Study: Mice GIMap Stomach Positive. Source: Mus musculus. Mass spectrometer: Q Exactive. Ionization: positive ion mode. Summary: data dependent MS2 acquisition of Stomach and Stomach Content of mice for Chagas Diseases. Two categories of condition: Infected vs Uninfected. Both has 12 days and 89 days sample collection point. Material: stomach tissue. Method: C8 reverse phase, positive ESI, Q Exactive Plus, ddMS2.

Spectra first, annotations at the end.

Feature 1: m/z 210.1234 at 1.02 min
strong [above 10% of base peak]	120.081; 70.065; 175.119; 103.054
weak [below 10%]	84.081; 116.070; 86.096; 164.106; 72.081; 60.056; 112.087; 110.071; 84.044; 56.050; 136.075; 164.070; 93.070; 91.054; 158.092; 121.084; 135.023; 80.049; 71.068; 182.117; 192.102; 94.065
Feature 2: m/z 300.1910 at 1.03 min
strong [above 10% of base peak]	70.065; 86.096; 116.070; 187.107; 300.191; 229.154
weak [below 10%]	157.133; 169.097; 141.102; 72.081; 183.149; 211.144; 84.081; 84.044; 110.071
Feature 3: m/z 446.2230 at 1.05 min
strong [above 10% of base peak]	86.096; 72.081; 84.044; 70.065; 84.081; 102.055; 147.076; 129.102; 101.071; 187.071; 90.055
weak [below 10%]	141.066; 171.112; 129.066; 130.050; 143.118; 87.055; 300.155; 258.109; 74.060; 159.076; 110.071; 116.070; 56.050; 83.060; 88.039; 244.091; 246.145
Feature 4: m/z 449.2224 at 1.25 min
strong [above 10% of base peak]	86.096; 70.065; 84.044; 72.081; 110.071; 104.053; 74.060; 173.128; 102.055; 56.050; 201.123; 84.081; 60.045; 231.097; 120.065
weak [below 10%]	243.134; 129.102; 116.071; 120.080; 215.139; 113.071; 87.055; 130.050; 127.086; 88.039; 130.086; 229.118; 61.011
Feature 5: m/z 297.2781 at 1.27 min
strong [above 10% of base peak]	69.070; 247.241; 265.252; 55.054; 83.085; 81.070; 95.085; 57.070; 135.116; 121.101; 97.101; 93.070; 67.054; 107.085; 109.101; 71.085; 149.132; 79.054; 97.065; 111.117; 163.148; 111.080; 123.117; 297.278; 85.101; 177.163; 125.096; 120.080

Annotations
1 (210.1234): Composition C10H16N3O2+; not identified further. This ion alone may not settle the call.
Annotated peaks: 164.070 C9H10NO2+; 136.075 C8H10NO+; 120.081 C8H10N+; 116.070 C5H10NO2+; 112.087 C5H10N3+; 110.071 C5H8N3+; 103.054 C8H7+; 93.070 C7H9+; 91.054 C7H7+; 86.096 C5H12N+; 84.081 C5H10N+; 84.044 C4H6NO+; 72.081 C4H10N+; 70.065 C4H8N+; 56.050 C3H6N+
2 (300.1910): Ion C14H26N3O4+, likely [M+H]+ of C14H25N3O4; structure open. Class: Carboxylic acids and derivatives.
Chance of each structure for C14H25N3O4 [M+H]+: 0.20 Ala-Ile-Pro, CCC(C)C(NC(=O)C(C)N)C(=O)N1CCCC1C(=O)O; 0.07 Ala-Leu-Pro, CC(C)CC(NC(=O)C(C)N)C(=O)N1CCCC1C(=O)O; 0.73 something else
Annotated peaks: 300.191 C14H26N3O4+ precursor; 229.154 C11H21N2O3+; 211.144 C11H19N2O2+; 187.107 C8H15N2O3+; 183.149 C10H19N2O+; 169.097 C8H13N2O2+; 157.133 C8H17N2O+; 141.102 C7H13N2O+; 116.070 C5H10NO2+; 86.096 C5H12N+; 84.081 C5H10N+; 84.044 C4H6NO+; 72.081 C4H10N+; 70.065 C4H8N+
3 (446.2230): Ion C18H32N5O8+, likely [M+H]+ of C18H31N5O8; structure open. Estimated probability 0.93.
Annotated peaks: 300.155 C13H22N3O5+; 258.109 C10H16N3O5+; 246.145 C10H20N3O4+; 244.091 C9H14N3O5+; 187.071 C7H11N2O4+; 171.112 C8H15N2O2+; 159.076 C6H11N2O3+; 147.076 C5H11N2O3+; 143.118 C7H15N2O+; 141.066 C6H9N2O2+; 130.050 C5H8NO3+; 129.102 C6H13N2O+; 129.066 C5H9N2O2+; 116.070 C5H10NO2+; 110.071 C5H8N3+; 102.055 C4H8NO2+; 101.071 C4H9N2O+; 90.055 C3H8NO2+; 88.039 C3H6NO2+; 87.055 C3H7N2O+; 86.096 C5H12N+; 84.081 C5H10N+; 84.044 C4H6NO+; 83.060 C4H7N2+; 74.060 C3H8NO+; 72.081 C4H10N+; 70.065 C4H8N+; 56.050 C3H6N+
4 (449.2224): Ion C18H33N4O9+, likely [M+H]+ of C18H32N4O9; structure open.
Annotated peaks: 243.134 C11H19N2O4+; 231.097 C9H15N2O5+; 229.118 C10H17N2O4+; 215.139 C10H19N2O3+; 201.123 C9H17N2O3+; 173.128 C8H17N2O2+; 130.086 C6H12NO2+; 130.050 C5H8NO3+; 129.102 C6H13N2O+; 127.086 C6H11N2O+; 120.080 C8H10N+; 120.065 C4H10NO3+; 116.071 C5H10NO2+; 113.071 C5H9N2O+; 110.071 C5H8N3+; 102.055 C4H8NO2+; 88.039 C3H6NO2+; 87.055 C3H7N2O+; 86.096 C5H12N+; 84.081 C5H10N+; 84.044 C4H6NO+; 74.060 C3H8NO+; 72.081 C4H10N+; 70.065 C4H8N+; 60.045 C2H6NO+; 56.050 C3H6N+
5 (297.2781): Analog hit: Methyl 12-hydroxyoctadecanoate | CCCCCCC(O)CCCCCCCCCCC(=O)OC | [M+H]+ | delta -18.0106 | -H2O. Ion formula C19H37O2+. Reads as water lost: an anhydro form, or an in-source dehydration ion of the same compound.
Annotated peaks: 297.278 C19H37O2+ precursor; 265.252 C18H33O+; 247.241 C18H31+; 163.148 C12H19+; 149.132 C11H17+; 135.116 C10H15+; 125.096 C8H13O+; 123.117 C9H15+; 121.101 C9H13+; 111.117 C8H15+; 111.080 C7H11O+; 109.101 C8H13+; 107.085 C8H11+; 97.101 C7H13+; 97.065 C6H9O+; 95.085 C7H11+; 93.070 C7H9+; 85.101 C6H13+; 83.085 C6H11+; 81.070 C6H9+; 79.054 C6H7+; 71.085 C5H11+; 69.070 C5H9+; 67.054 C5H7+; 57.070 C4H9+; 55.054 C4H7+
